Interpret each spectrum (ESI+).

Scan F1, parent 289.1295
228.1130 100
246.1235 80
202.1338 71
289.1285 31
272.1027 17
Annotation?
The ion is C14H17N4O3+. (p = 0.95). tR 4.7 min.
Annotated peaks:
- 202.1338 = C12H16N3+
- 228.1130 = C13H14N3O+
- 246.1235 = C13H16N3O2+
- 272.1027 = C14H14N3O3+
- 289.1285 = C14H17N4O3+ (precursor)

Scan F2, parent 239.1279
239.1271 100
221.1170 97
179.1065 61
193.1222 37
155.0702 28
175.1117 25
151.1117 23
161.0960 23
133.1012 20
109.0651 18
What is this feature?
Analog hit: artemisinin | CC1CCC2C(C)C(=O)OC3OC4(C)CCC1C32OO4 | [M+H-H2O]+ | delta -26.0157 | -C2H2. 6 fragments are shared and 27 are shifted. That gives C13H19O4+. The scaffold is a hypothesis. tR 4.7 min.
Annotated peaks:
- 109.0651 = C7H9O+
- 151.1117 = C10H15O+
- 161.0960 = C11H13O+
- 175.1117 = C12H15O+
- 179.1065 = C11H15O2+
- 193.1222 = C12H17O2+
- 221.1170 = C13H17O3+
- 239.1271 = C13H19O4+ (precursor)

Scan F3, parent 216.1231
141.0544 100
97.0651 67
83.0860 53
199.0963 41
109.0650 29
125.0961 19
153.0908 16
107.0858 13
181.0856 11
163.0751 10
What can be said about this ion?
Ion C10H18NO4+, likely [M+NH4]+ of C10H14O4; structure open. (p = 0.98). tR 4.7 min.
Annotated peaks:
- 83.0860 = C6H11+
- 97.0651 = C6H9O+
- 107.0858 = C8H11+
- 109.0650 = C7H9O+
- 125.0961 = C8H13O+
- 141.0544 = C7H9O3+
- 153.0908 = C9H13O2+
- 163.0751 = C10H11O2+
- 181.0856 = C10H13O3+
- 199.0963 = C10H15O4+

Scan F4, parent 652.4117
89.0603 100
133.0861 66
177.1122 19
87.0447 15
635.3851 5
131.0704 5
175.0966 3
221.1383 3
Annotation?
Formula C28H58O15, ion [M+NH4]+. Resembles HO-PEG14-OH (OCCOCCOCCOCCOCCOCCOCCOCCOCCOCCOCCOCCOCCOCCO) but not peak for peak; possibly an isomer. tR 4.8 min.
Annotated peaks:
- 87.0447 = C4H7O2+
- 89.0603 = C4H9O2+
- 131.0704 = C6H11O3+
- 175.0966 = C8H15O4+
- 177.1122 = C8H17O4+
- 221.1383 = C10H21O5+
- 635.3851 = C28H59O15+

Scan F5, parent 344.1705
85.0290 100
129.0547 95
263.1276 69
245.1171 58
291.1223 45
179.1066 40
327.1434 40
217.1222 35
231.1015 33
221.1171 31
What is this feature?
Ion C16H26NO7+, likely [M+NH4]+ of C16H22O7; structure open. (p = 0.99). tR 4.8 min.
Annotated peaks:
- 85.0290 = C4H5O2+
- 129.0547 = C6H9O3+
- 179.1066 = C11H15O2+
- 217.1222 = C14H17O2+
- 221.1171 = C13H17O3+
- 231.1015 = C14H15O3+
- 245.1171 = C15H17O3+
- 263.1276 = C15H19O4+
- 291.1223 = C16H19O5+
- 327.1434 = C16H23O7+

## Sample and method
Species named by the depositors: Bacillariophyta
Acquired on: Q Exactive
Preparation in this study: Culture extracts concentrated by PPL solid-phase extraction; analysed on a Q Exactive LC-MS.
Extract: PPL solid-phase extraction
Study: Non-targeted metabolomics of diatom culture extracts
